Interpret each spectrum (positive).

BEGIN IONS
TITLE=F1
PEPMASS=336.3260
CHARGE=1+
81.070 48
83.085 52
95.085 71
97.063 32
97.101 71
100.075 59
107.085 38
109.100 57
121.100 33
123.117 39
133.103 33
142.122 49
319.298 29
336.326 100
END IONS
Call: C22H42NO+; most likely C22H41NO as [M+H]+. No structure assigned. Estimated probability 0.90. Observed at 6.5 min.
Fragment ions: m/z 81.070 C6H9+; m/z 83.085 C6H11+; m/z 95.085 C7H11+; m/z 97.101 C7H13+; m/z 100.075 C5H10NO+; m/z 107.085 C8H11+; m/z 109.100 C8H13+; m/z 121.100 C9H13+; m/z 123.117 C9H15+; m/z 142.122 C8H16NO+; m/z 319.298 C22H39O+ (loss of NH3); m/z 336.326 precursor

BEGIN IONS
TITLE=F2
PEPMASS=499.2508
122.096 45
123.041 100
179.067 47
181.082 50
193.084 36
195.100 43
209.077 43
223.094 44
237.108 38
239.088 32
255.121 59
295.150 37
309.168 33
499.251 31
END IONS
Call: No confident match or formula. Observed at 7.7 min.

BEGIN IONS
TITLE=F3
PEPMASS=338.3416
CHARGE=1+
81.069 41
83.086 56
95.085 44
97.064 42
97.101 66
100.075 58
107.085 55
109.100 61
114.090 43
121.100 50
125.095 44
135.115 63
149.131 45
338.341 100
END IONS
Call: Composition C22H44NO+; not identified further. Class: Fatty Acyls. Estimated probability 1.00. Observed at 6.9 min.
Fragment ions: m/z 81.069 C6H9+; m/z 83.086 C6H11+; m/z 95.085 C7H11+; m/z 97.064 C6H9O+; m/z 97.101 C7H13+; m/z 100.075 C5H10NO+; m/z 107.085 C8H11+; m/z 109.100 C8H13+; m/z 114.090 C6H12NO+; m/z 121.100 C9H13+; m/z 125.095 C8H13O+; m/z 135.115 C10H15+; m/z 149.131 C11H17+; m/z 338.341 precursor

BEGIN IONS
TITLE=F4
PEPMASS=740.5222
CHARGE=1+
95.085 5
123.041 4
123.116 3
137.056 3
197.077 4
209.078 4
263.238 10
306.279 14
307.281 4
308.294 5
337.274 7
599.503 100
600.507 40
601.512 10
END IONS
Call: [M+H]+ of PE 36:4, C41H74NO8P (rule-based lipid annotation). Observed at 9.2 min.
Fragment ions: m/z 95.085 C7H11+; m/z 306.279 C20H36NO+; m/z 308.294 C20H38NO+; m/z 599.503 C39H67O4+

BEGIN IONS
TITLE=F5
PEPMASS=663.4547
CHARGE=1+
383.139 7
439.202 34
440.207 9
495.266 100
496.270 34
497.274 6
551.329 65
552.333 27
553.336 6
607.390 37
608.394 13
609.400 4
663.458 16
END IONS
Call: Tris(2,4-di-tert-butylphenyl)phosphate, C42H63O4P, [M+H]+, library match (level 2). SMILES CC(C)(C)c1ccc(OP(=O)(Oc2ccc(C(C)(C)C)cc2C(C)(C)C)Oc2ccc(C(C)(C)C)cc2C(C)(C)C)c(C(C)(C)C)c1. Observed at 8.6 min.
Fragment ions: m/z 383.139 C22H24O4P+; m/z 439.202 C26H32O4P+; m/z 495.266 C30H40O4P+; m/z 551.329 C34H48O4P+; m/z 607.390 C38H56O4P+ (loss of C4H8); m/z 663.458 precursor

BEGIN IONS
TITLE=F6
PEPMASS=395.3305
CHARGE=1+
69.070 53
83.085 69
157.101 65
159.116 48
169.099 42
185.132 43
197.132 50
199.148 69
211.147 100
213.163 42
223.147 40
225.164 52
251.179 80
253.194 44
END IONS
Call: Composition C28H43O+; not identified further. Class: Steroids and steroid derivatives. Estimated probability 1.00. Observed at 6.6 min.
Fragment ions: m/z 69.070 C5H9+; m/z 83.085 C6H11+; m/z 157.101 C12H13+; m/z 159.116 C12H15+; m/z 169.099 C13H13+; m/z 185.132 C14H17+; m/z 197.132 C15H17+; m/z 199.148 C15H19+; m/z 211.147 C16H19+; m/z 213.163 C16H21+; m/z 223.147 C17H19+; m/z 225.164 C17H21+; m/z 251.179 C19H23+; m/z 253.194 C19H25+
Possible structures (probability): Cerevisterol, CC(C)C(C)C=CC(C)C1CCC2C3=CC(O)C4(O)CC(O)CCC4(C)C3CCC21C as [M+H-2H2O]+: 16%; ergosta-5,7,22,24(28)-tetraen-3beta-ol, C=C(C=CC(C)C1CCC2C3=CC=C4CC(O)CCC4(C)C3CCC21C)C(C)C as [M+H]+: 14%; 2beta,3beta,12alpha-trihydroxyergosta-7,22-diene, CC(C)C(C)C=CC(C)C1CCC2C3=CCC4CC(O)C(O)CC4(C)C3CC(O)C21C as [M+H-2H2O]+: 6%; not listed: 64%

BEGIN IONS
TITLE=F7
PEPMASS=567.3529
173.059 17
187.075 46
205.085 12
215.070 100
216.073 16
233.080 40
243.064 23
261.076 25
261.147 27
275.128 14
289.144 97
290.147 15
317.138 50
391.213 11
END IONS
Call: No annotation. Observed at 6.8 min.

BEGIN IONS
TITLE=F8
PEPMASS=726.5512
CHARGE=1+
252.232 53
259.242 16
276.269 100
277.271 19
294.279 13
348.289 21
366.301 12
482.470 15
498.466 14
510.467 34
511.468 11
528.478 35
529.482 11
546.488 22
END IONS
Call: Lipid HexCer 35:3;O3 (C41H75NO9, [M+H]+); chains and positions are not fixed. Estimated probability 0.90. Observed at 7.0 min.
Fragment ions: m/z 252.232 C16H30NO+; m/z 259.242 C19H31+; m/z 276.269 C19H34N+; m/z 294.279 C19H36NO+; m/z 348.289 C22H38NO2+; m/z 482.470 C34H60N+; m/z 498.466 C34H60NO+; m/z 546.488 C35H64NO3+

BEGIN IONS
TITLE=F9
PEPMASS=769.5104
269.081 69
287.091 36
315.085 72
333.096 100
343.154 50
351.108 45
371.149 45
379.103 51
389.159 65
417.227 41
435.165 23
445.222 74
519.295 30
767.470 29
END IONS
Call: Unknown. Observed at 7.1 min.

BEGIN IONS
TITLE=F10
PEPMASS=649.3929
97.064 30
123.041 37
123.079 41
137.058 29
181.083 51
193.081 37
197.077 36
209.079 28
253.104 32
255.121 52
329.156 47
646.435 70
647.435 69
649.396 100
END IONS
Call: No confident match or formula. Observed at 6.7 min.

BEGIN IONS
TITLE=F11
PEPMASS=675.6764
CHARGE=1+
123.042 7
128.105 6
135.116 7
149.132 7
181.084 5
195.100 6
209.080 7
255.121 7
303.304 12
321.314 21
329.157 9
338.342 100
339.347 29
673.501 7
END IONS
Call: Composition C44H87N2O2+; not identified further. Class: Fatty Acyls. Estimated probability 0.99. Observed at 6.8 min.
Fragment ions: m/z 135.116 C10H15+; m/z 149.132 C11H17+; m/z 303.304 C22H39+; m/z 321.314 C22H41O+; m/z 338.342 C22H44NO+

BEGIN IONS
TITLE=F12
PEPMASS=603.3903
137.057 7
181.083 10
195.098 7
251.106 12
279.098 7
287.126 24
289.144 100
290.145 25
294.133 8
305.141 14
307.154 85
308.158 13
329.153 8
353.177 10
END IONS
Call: Unassigned. Observed at 6.2 min.

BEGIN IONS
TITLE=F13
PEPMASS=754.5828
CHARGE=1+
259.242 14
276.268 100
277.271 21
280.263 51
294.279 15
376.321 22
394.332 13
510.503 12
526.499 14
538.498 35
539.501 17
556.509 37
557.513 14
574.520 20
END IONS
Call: C43H80NO9+; most likely C43H79NO9 as [M+H]+. No structure assigned. Estimated probability 0.99. Observed at 7.4 min.
Fragment ions: m/z 259.242 C19H31+; m/z 276.268 C19H34N+; m/z 280.263 C18H34NO+; m/z 294.279 C19H36NO+; m/z 376.321 C24H42NO2+; m/z 394.332 C24H44NO3+; m/z 510.503 C36H64N+; m/z 556.509 C37H66NO2+

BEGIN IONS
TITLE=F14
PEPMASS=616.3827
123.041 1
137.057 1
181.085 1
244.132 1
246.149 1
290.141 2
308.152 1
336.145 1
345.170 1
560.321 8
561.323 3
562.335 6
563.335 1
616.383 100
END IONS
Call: No confident match or formula. Observed at 6.4 min.

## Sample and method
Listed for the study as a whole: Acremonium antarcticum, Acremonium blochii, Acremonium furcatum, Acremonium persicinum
MS platform: impact HD
Preparation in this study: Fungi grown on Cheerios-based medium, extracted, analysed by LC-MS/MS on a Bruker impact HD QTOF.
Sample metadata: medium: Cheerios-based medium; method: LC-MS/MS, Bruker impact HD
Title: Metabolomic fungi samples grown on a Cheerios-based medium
Tags: Metabolomic, fungi, Microbes, Cheerios
